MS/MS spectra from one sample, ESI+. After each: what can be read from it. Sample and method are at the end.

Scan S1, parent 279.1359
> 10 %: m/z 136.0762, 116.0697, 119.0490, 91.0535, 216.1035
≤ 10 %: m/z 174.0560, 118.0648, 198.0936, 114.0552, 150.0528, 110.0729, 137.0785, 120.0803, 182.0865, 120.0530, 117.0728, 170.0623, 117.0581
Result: tyrosyl-proline, NC(Cc1ccc(O)cc1)C(=O)N1CCCC1C(=O)O or a close isomer (C14H18N2O4, [M+H]+). Confidence 0.94. tR 0.6 min.
Peak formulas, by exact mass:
  91.0535 = C7H7+ (loss of C7H12N2O4)
  116.0697 = C5H10NO2+ (loss of C9H9NO2)
  118.0648 = C8H8N+ (loss of C6H11NO4)
  119.0490 = C8H7O+ (loss of C6H12N2O3)
  136.0762 = C8H10NO+ (loss of C6H9NO3)
  174.0560 = C10H8NO2+ (loss of C4H11NO2)
  216.1035 = C13H14NO2+ (loss of CH5NO2)
Structure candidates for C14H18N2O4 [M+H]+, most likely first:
  tyrosyl-proline, NC(Cc1ccc(O)cc1)C(=O)N1CCCC1C(=O)O 94%
  something else 6%

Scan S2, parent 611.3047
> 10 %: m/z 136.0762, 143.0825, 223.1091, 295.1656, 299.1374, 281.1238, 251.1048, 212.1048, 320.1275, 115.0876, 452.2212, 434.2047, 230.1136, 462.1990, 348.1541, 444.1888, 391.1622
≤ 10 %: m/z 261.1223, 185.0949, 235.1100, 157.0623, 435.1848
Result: C27H43N6O10+; most likely C27H42N6O10 as [M+H]+. No structure assigned. Class: Polypeptides. Confidence 0.93. tR 2.9 min.
Peak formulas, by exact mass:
  115.0876 = C5H11N2O+
  136.0762 = C8H10NO+
  143.0825 = C6H11N2O2+
  157.0623 = C6H9N2O3+
  223.1091 = C11H15N2O3+
  230.1136 = C9H16N3O4+
  235.1100 = C12H15N2O3+
  435.1848 = C15H27N6O9+ (loss of C12H16O)
  444.1888 = C20H30NO10+ (loss of C7H13N5)
  452.2212 = C25H30N3O5+ (loss of C2H13N3O5)
  462.1990 = C21H28N5O7+ (loss of C6H15NO3)
Structure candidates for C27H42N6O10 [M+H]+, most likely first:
  CC(C)CC(NC(=O)C(Cc1ccc(O)cc1)NC(=O)C(CO)NC(=O)C(CO)NC(=O)C(C)NC(=O)C(C)N)C(=O)O (in silico) 10%
  CCC(C)C(NC(=O)C(Cc1ccc(O)cc1)NC(=O)C(CO)NC(=O)C(CO)NC(=O)C(C)NC(=O)C(C)N)C(=O)O (in silico) 5%
  something else 85%

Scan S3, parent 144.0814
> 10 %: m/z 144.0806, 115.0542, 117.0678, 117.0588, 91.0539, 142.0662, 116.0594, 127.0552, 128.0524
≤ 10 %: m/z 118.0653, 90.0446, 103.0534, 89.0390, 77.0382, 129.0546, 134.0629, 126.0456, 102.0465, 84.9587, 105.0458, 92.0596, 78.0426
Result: The ion is C10H10N+. Class: Indoles and derivatives. Confidence 1.00. tR 1.1 min.
Peak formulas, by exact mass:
  77.0382 = C6H5+ (loss of C4H5N)
  89.0390 = C7H5+ (loss of C3H5N)
  91.0539 = C7H7+ (loss of C3H3N)
  103.0534 = C8H7+ (loss of C2H3N)
  115.0542 = C9H7+ (loss of CH3N)
  117.0588 = C8H7N+•
  118.0653 = C8H8N+ (loss of C2H2)
  127.0552 = C10H7+ (loss of NH3)
  144.0806 = C10H10N+ (precursor)

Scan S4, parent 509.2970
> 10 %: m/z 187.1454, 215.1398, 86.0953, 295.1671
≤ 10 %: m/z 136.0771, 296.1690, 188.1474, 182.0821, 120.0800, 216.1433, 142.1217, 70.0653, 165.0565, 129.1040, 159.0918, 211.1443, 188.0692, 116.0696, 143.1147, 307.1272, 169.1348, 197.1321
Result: C25H41N4O7+; most likely C25H40N4O7 as [M+H]+. No structure assigned. Class: Polypeptides. Confidence 0.97. tR 3.1 min.
Peak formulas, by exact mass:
  70.0653 = C4H8N+
  120.0800 = C8H10N+
  136.0771 = C8H10NO+
  182.0821 = C9H12NO3+
  187.1454 = C9H19N2O2+
  215.1398 = C10H19N2O3+
  295.1671 = C15H23N2O4+
Structure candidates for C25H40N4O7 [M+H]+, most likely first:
  CCC(C)C(NC(=O)C(N)C(C)O)C(=O)NC(CC(C)C)C(=O)NC(Cc1ccc(O)cc1)C(=O)O (in silico) 7%
  CC(C)CC(NC(=O)C(CC(C)C)NC(=O)C(N)C(C)O)C(=O)NC(Cc1ccc(O)cc1)C(=O)O (in silico) 4%
  something else 89%

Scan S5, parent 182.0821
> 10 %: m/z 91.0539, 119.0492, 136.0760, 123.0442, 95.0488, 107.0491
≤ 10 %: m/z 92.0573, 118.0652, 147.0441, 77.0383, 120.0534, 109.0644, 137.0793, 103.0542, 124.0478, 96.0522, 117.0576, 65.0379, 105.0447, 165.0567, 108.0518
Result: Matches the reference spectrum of Tyrosine. Formula C9H11NO3, ion [M+H]+, structure OC(=O)C(N)Cc1ccc(O)cc1. Belongs to Organic acids and derivatives > Carboxylic acids and derivatives. tR 0.3 min.
Peak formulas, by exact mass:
  65.0379 = C5H5+ (loss of C4H7NO3)
  77.0383 = C6H5+ phenyl
  91.0539 = C7H7+ benzyl/tropylium
  95.0488 = C6H7O+ (*c1ccc(O)cc1)
  103.0542 = C8H7+ (loss of CH5NO3)
  107.0491 = C7H7O+ hydroxybenzyl
  109.0644 = C7H9O+ (*Cc1ccc(O)cc1)
  118.0652 = C8H8N+ (loss of CH2O2 + H2O)
  119.0492 = C8H7O+ (loss of CH5NO2)
  123.0442 = C7H7O2+ (loss of C2H5NO)
  136.0760 = C8H10NO+ tyrosine immonium
  147.0441 = C9H7O2+ (loss of H2O + NH3)

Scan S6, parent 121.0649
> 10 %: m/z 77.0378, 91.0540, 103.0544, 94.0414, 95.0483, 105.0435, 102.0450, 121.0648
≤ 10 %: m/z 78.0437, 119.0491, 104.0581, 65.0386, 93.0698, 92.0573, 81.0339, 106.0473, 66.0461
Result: The ion is C8H9O+. Confidence 1.00. tR 0.3 min.
Peak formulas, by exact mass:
  65.0386 = C5H5+ (loss of C3H4O)
  77.0378 = C6H5+ (loss of C2H4O)
  91.0540 = C7H7+ (loss of CH2O)
  93.0698 = C7H9+ (loss of CO)
  94.0414 = C6H6O+•
  95.0483 = C6H7O+ (loss of C2H2)
  103.0544 = C8H7+ (loss of H2O)
  121.0648 = C8H9O+ (precursor)

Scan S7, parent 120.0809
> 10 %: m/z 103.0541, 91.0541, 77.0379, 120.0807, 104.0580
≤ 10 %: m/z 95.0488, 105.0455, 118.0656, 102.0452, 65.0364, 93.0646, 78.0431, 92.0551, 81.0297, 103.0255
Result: The ion is C8H10N+. Confidence 1.00. tR 0.5 min.
Peak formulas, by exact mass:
  77.0379 = C6H5+ (loss of C2H5N)
  91.0541 = C7H7+ (loss of CH3N)
  103.0541 = C8H7+ (loss of NH3)
  120.0807 = C8H10N+ (precursor)

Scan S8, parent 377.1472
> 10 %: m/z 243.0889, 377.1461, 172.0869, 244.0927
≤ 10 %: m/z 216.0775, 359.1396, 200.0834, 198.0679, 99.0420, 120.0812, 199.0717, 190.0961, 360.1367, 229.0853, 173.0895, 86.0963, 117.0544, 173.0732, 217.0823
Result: Putatively Riboflavin (C17H20N4O6, [M+H]+): Cc1cc2nc3c(=O)[nH]c(=O)nc-3n(CC(O)C(O)C(O)CO)c2cc1C. Compound class: Organoheterocyclic compounds / Pteridines and derivatives. tR 2.8 min.
Peak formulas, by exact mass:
  117.0544 = C5H9O3+
  172.0869 = C10H10N3+
  200.0834 = C11H10N3O+ (loss of C6H11NO5)
  243.0889 = C12H11N4O2+ (*n1c2nc(=O)[nH]c(=O)c-2nc2cc(C)c(C)cc21)
  377.1461 = C17H21N4O6+ (precursor)

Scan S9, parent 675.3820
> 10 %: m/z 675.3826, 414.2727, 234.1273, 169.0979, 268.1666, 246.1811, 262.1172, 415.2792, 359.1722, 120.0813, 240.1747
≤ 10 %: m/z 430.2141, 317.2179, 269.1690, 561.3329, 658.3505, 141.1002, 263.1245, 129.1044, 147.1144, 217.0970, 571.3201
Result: C32H51N8O8+; most likely C32H50N8O8 as [M+H]+. No structure assigned. Confidence 0.96. tR 2.7 min.
Peak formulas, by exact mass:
  120.0813 = C8H10N+
  147.1144 = C6H15N2O2+
  169.0979 = C8H13N2O2+
  217.0970 = C12H13N2O2+
  234.1273 = C17H16N+
  240.1747 = C17H22N+
  246.1811 = C11H24N3O3+
  268.1666 = C13H22N3O3+
  414.2727 = C19H36N5O5+
  430.2141 = C23H30N2O6+•
  571.3201 = C24H43N8O8+ (loss of C8H8)
  675.3826 = C32H51N8O8+ (precursor)
Structure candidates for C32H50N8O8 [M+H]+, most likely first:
  CC(NC(=O)C1CCCN1C(=O)C(Cc1ccccc1)NC(=O)C(N)CC(N)=O)C(=O)NC(C(=O)NC(CCCCN)C(=O)O)C(C)C (in silico) 22%
  something else 78%

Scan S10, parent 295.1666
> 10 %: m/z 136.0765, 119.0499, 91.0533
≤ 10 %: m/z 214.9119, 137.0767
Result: H-Tyr-Leu-OH, CC(C)CC(NC(=O)C(N)Cc1ccc(O)cc1)C(=O)O or a close isomer (C15H22N2O4, [M+H]+). Confidence 0.95. tR 1.9 min.
Peak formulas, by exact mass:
  119.0499 = C8H7O+ (loss of C7H16N2O3)
  136.0765 = C8H10NO+ (loss of C7H13NO3)
Structure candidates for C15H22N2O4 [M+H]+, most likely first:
  H-Tyr-Leu-OH, CC(C)CC(NC(=O)C(N)Cc1ccc(O)cc1)C(=O)O 41%
  H-Tyr-Ile-OH, CCC(C)C(NC(=O)C(N)Cc1ccc(O)cc1)C(=O)O 9%
  something else 50%

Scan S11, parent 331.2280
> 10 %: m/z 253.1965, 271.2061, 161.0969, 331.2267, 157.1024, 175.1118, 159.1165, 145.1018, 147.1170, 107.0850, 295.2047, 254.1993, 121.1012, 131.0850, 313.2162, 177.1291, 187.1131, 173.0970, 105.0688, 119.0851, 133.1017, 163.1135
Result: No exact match. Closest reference: 7-hydroxy-1,4a-dimethyl-9-oxo-7-propan-2-yl-2,3,4,4b,5,6,10,10a-octahydrophenanthrene-1-carboxylic acid, CC(C)C1(O)C=C2C(=O)CC3C(C)(C(=O)O)CCCC3(C)C2CC1 ([M+H-H2O]+ 317.2111), shifted by +14.0157 (+CH2). 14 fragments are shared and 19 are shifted. That gives C21H31O3+. The link is tentative. tR 3.7 min.
Peak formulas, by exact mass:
  107.0850 = C8H11+
  119.0851 = C9H11+
  121.1012 = C9H13+
  131.0850 = C10H11+
  133.1017 = C10H13+ (loss of C11H18O3)
  145.1018 = C11H13+ (loss of C10H18O3)
  147.1170 = C11H15+ (loss of C10H16O3)
  157.1024 = C12H13+ (loss of C9H18O3)
  159.1165 = C12H15+ (loss of C9H16O3)
  161.0969 = C11H13O+ (loss of C10H18O2)
  173.0970 = C12H13O+ (loss of C9H18O2)
  175.1118 = C12H15O+ (loss of C9H16O2)
  177.1291 = C12H17O+ (loss of C9H14O2)
  187.1131 = C13H15O+ (loss of C8H16O2)
  253.1965 = C19H25+ (loss of C2H6O3)
  271.2061 = C19H27O+ (loss of C2H4O2)
  313.2162 = C21H29O2+ (loss of H2O)
  331.2267 = C21H31O3+ (precursor)

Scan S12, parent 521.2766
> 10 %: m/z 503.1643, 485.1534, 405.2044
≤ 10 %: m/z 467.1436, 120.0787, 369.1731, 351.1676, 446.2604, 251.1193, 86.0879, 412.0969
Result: Unknown. tR 3.7 min.

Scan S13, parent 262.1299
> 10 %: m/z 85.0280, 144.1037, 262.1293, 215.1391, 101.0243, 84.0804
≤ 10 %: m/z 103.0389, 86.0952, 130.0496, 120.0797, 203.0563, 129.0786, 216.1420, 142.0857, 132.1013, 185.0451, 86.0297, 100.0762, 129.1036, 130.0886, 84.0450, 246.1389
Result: [M+H]+ of CAR 4:1;O2, C11H19NO6 (rule-based lipid annotation). tR 0.3 min.
Peak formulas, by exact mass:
  84.0804 = C5H10N+ (loss of C6H10O6)
  85.0280 = C4H5O2+ (loss of C7H15NO4)
  101.0243 = C4H5O3+ (loss of C7H15NO3)
  103.0389 = C4H7O3+ (loss of C7H13NO3)
  130.0496 = C5H8NO3+ (loss of C6H12O3)
  132.1013 = C6H14NO2+ (loss of C5H6O4)
  142.0857 = C7H12NO2+ (loss of C4H8O4)
  203.0563 = C8H11O6+ (loss of C3H9N)
  262.1293 = C11H20NO6+ (precursor)

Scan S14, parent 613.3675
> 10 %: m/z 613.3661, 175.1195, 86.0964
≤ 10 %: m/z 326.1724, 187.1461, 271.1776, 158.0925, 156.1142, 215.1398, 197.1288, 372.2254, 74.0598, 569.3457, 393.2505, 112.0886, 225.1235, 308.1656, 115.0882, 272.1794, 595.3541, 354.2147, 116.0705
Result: C27H49N8O8+; most likely C27H48N8O8 as [M+H]+. No structure assigned. Class: Polypeptides. Confidence 0.94. tR 3.2 min.
Peak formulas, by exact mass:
  74.0598 = C3H8NO+
  86.0964 = C5H12N+
  116.0705 = C5H10NO2+
  156.1142 = C7H14N3O+
  158.0925 = C6H12N3O2+
  175.1195 = C6H15N4O2+
  197.1288 = C10H17N2O2+
  215.1398 = C10H19N2O3+
  225.1235 = C11H17N2O3+
  271.1776 = C12H23N4O3+
  308.1656 = C20H22NO2+
  372.2254 = C16H30N5O5+
  569.3457 = C25H45N8O7+ (loss of C2H4O)
  595.3541 = C27H47N8O7+ (loss of H2O)
  613.3661 = C27H49N8O8+ (precursor)

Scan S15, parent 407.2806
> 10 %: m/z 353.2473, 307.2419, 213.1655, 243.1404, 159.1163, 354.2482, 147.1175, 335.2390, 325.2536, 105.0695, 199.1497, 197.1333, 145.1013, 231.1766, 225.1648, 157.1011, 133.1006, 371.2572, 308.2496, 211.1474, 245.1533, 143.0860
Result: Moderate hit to 3-alpha-7-beta-12-keto, CC(CCC(=O)O)C1CCC2C3C(O)CC4CC(O)CCC4(C)C3CC(=O)C12C; C24H38O5 as [M+H]+. The formula is firmer than the structure. tR 4.4 min.
Peak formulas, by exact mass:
  105.0695 = C8H9+
  133.1006 = C10H13+
  143.0860 = C11H11+
  145.1013 = C11H13+
  147.1175 = C11H15+
  157.1011 = C12H13+
  159.1163 = C12H15+
  197.1333 = C15H17+
  199.1497 = C15H19+
  211.1474 = C16H19+ (loss of C8H20O5)
  213.1655 = C16H21+ (loss of C8H18O5)
  231.1766 = C16H23O+ (loss of C8H16O4)
  245.1533 = C16H21O2+ (loss of C8H18O3)
  307.2419 = C23H31+ (loss of CH8O5)
  308.2496 = C23H32+•
  325.2536 = C23H33O+ (loss of CH6O4)
  335.2390 = C24H31O+ (loss of H8O4)
  353.2473 = C24H33O2+ (loss of 3 H2O)
  371.2572 = C24H35O3+ (loss of 2 H2O)

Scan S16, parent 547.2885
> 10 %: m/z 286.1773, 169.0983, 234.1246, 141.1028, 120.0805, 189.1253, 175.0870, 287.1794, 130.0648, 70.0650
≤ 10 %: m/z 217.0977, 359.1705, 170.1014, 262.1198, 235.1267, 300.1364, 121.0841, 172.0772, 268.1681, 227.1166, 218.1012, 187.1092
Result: C26H39N6O7+; most likely C26H38N6O7 as [M+H]+. No structure assigned. Class: Polypeptides. Confidence 0.99. tR 3.2 min.
Peak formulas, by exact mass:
  70.0650 = C4H8N+
  120.0805 = C8H10N+
  130.0648 = C9H8N+
  141.1028 = C7H13N2O+
  169.0983 = C8H13N2O2+
  172.0772 = C11H10NO+
  175.0870 = C10H11N2O+
  187.1092 = C8H15N2O3+
  189.1253 = C11H15N3+•
  217.0977 = C12H13N2O2+
  234.1246 = C12H16N3O2+
  262.1198 = C13H16N3O3+
  286.1773 = C13H24N3O4+
Structure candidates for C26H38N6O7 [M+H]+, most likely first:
  CC(NC(=O)C1CCCN1C(=O)C(Cc1ccccc1)NC(=O)C(N)CC(N)=O)C(=O)NC(C(=O)O)C(C)C (in silico) 23%
  something else 77%

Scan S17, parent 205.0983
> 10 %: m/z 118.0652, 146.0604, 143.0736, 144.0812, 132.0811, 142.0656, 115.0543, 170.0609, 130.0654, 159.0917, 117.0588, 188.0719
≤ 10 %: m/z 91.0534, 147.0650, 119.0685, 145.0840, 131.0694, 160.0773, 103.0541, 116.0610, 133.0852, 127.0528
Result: C11H12N2O2, seen as [M+H]+. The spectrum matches Tryptophan, NC(Cc1c[nH]c2ccccc12)C(=O)O (MSI level 2). Belongs to Indoles and derivatives. tR 0.9 min.
Peak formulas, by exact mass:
  91.0534 = C7H7+ (loss of C4H6N2O2)
  115.0543 = C9H7+ (loss of C2H6N2O2)
  117.0588 = C8H7N+•
  118.0652 = C8H8N+ (*c1c[nH]c2ccccc12)
  130.0654 = C9H8N+ indolylmethyl (quinolinium)
  132.0811 = C9H10N+ (*Cc1c[nH]c2ccccc12)
  142.0656 = C10H8N+ (loss of CH5NO2)
  143.0736 = C10H9N+•
  144.0812 = C10H10N+ (loss of CH3NO2)
  146.0604 = C9H8NO+ (loss of C2H5NO)
  159.0917 = C10H11N2+ tryptophan immonium
  170.0609 = C11H8NO+ (loss of H2O + NH3)
  188.0719 = C11H10NO2+ (loss of NH3)

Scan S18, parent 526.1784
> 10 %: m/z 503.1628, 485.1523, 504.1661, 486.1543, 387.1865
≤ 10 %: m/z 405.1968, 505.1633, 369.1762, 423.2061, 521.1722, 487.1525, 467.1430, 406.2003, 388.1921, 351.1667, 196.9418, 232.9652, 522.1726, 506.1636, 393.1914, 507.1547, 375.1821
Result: Unknown. tR 3.7 min.

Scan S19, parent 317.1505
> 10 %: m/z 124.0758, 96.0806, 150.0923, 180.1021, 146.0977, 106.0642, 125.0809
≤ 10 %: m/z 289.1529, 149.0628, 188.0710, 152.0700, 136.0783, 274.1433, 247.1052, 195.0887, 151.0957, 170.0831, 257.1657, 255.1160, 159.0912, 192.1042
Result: C17H21N2O4+; most likely C17H20N2O4 as [M+H]+. No structure assigned. Confidence 0.90. tR 3.4 min.
Peak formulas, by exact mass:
  96.0806 = C6H10N+
  124.0758 = C7H10NO+ (loss of C10H11NO3)
  146.0977 = C10H12N+ (loss of C7H9NO4)
  150.0923 = C9H12NO+ (loss of C8H9NO3)
  152.0700 = C8H10NO2+ (loss of C9H11NO2)
  180.1021 = C10H14NO2+ (loss of C7H7NO2)
  188.0710 = C11H10NO2+ (loss of C6H11NO2)

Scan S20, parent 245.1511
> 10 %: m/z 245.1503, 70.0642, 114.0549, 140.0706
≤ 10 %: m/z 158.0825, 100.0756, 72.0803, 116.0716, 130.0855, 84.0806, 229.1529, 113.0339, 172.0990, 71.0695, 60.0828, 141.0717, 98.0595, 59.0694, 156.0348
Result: C11H21N2O4+; most likely C11H21N2O4 as [M]+. No structure assigned. Class: Carboxylic acids and derivatives. Confidence 0.91. tR 0.3 min.
Peak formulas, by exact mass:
  70.0642 = C4H8N+ (loss of C7H13NO4)
  72.0803 = C4H10N+ (loss of C7H11NO4)
  84.0806 = C5H10N+ (loss of C6H11NO4)
  98.0595 = C5H8NO+ (loss of C6H13NO3)
  100.0756 = C5H10NO+ (loss of C6H11NO3)
  113.0339 = C4H5N2O2+ (loss of C7H16O2)
  114.0549 = C5H8NO2+ (loss of C6H13NO2)
  116.0716 = C5H10NO2+ (loss of C6H11NO2)
  130.0855 = C6H12NO2+ (loss of C5H9NO2)
  140.0706 = C7H10NO2+ (loss of C4H11NO2)
  158.0825 = C7H12NO3+ (loss of C4H9NO)
  245.1503 = C11H21N2O4+ (precursor)
Structure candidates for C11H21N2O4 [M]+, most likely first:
  C[N+](C)(C)C(CO)C(=O)N1CCCC1C(=O)O (in silico) 18%
  something else 82%

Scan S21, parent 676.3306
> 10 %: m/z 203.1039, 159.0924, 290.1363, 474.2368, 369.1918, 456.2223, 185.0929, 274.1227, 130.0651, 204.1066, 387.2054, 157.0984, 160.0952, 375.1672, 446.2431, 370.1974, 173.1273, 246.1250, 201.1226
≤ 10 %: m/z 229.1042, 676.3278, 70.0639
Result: C31H46N7O10+; most likely C31H45N7O10 as [M+H]+. No structure assigned. Class: Polypeptides. Confidence 0.98. tR 2.9 min.
Peak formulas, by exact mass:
  130.0651 = C9H8N+
  157.0984 = C7H13N2O2+
  159.0924 = C10H11N2+
  185.0929 = C8H13N2O3+
  246.1250 = C13H16N3O2+
  274.1227 = C19H16NO+
  676.3278 = C31H46N7O10+ (precursor)
Structure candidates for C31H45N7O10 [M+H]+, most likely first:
  CC(C)C(N)C(=O)NC(C(=O)NC(Cc1c[nH]c2ccccc12)C(=O)NC(CO)C(=O)N1CCCC1C(=O)NC(CO)C(=O)O)C(C)O (in silico) 19%
  something else 81%

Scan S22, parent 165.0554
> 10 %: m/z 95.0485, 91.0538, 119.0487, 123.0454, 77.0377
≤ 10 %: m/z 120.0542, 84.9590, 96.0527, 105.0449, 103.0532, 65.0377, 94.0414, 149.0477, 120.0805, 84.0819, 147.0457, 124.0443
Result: The ion is C9H9O3+. Confidence 1.00. tR 0.3 min.
Peak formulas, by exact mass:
  65.0377 = C5H5+ (loss of C4H4O3)
  77.0377 = C6H5+ (loss of C3H4O3)
  91.0538 = C7H7+ (loss of C2H2O3)
  95.0485 = C6H7O+ (loss of C3H2O2)
  119.0487 = C8H7O+ (loss of CH2O2)
  123.0454 = C7H7O2+ (loss of C2H2O)
  147.0457 = C9H7O2+ (loss of H2O)

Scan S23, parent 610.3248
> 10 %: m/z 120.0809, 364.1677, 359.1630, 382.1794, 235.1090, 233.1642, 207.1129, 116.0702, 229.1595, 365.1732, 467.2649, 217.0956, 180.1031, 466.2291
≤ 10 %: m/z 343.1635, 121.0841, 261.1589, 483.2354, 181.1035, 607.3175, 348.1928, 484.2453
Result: C32H44N5O7+; most likely C32H43N5O7 as [M+H]+. No structure assigned. Class: Polypeptides. Confidence 0.96. tR 4.0 min.
Peak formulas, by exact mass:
  116.0702 = C5H10NO2+
  120.0809 = C8H10N+
  180.1031 = C10H14NO2+
  207.1129 = C11H15N2O2+
  229.1595 = C16H21O+
  235.1090 = C12H15N2O3+
  348.1928 = C18H26N3O4+
  364.1677 = C21H22N3O3+
  382.1794 = C21H24N3O4+
  466.2291 = C21H32N5O7+ (loss of C11H12)
  467.2649 = C26H35N4O4+ (loss of C6H9NO3)
  484.2453 = C26H34N3O6+ (loss of C6H10N2O)
Structure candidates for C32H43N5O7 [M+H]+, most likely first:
  CC(C)CC(NC(=O)C(Cc1ccccc1)NC(=O)C(CO)NC(=O)C(N)Cc1ccccc1)C(=O)N1CCCC1C(=O)O (in silico) 14%
  CCC(C)C(NC(=O)C(Cc1ccccc1)NC(=O)C(CO)NC(=O)C(N)Cc1ccccc1)C(=O)N1CCCC1C(=O)O (in silico) 10%
  something else 76%

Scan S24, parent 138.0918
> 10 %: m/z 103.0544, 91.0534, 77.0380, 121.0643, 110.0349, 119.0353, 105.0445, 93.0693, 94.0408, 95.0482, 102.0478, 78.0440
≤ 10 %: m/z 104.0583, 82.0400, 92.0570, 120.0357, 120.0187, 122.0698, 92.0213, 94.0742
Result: Level 3: C8H11NO | [M+H]+ | Tyramine or isomer | NCCc1ccc(O)cc1. tR 0.3 min.
Peak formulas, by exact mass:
  77.0380 = C6H5+ (loss of C2H7NO)
  91.0534 = C7H7+ (loss of CH5NO)
  93.0693 = C7H9+ (loss of CH3NO)
  95.0482 = C6H7O+ (loss of C2H5N)
  103.0544 = C8H7+ (loss of H2O + NH3)
  121.0643 = C8H9O+ (loss of NH3)

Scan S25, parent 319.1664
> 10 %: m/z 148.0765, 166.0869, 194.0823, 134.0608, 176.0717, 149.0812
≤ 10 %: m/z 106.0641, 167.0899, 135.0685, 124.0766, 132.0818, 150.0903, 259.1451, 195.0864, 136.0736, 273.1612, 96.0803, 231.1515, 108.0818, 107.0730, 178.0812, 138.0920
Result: C17H23N2O4+; most likely C17H22N2O4 as [M+H]+. No structure assigned. Confidence 0.88. tR 3.8 min.
Peak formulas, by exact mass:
  124.0766 = C7H10NO+ (loss of C10H13NO3)
  132.0818 = C9H10N+ (loss of C8H13NO4)
  134.0608 = C8H8NO+ (loss of C9H15NO3)
  148.0765 = C9H10NO+ (loss of C8H13NO3)
  166.0869 = C9H12NO2+ (loss of C8H11NO2)
  176.0717 = C10H10NO2+ (loss of C7H13NO2)
  194.0823 = C10H12NO3+ (loss of C7H11NO)

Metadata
Sample origin: Acinonyx jubatus
Acquired on: maXis
Material: feces
Method: C18 UHPLC, maXis Q-TOF, positive mode
Treatment: diet transition phase 3
Extract: 50% methanol
Study: SEED - Cheetah diet / livers necrosis study - Ion Identity Networking
Tags: cheetah, liver, diet, food, fecal
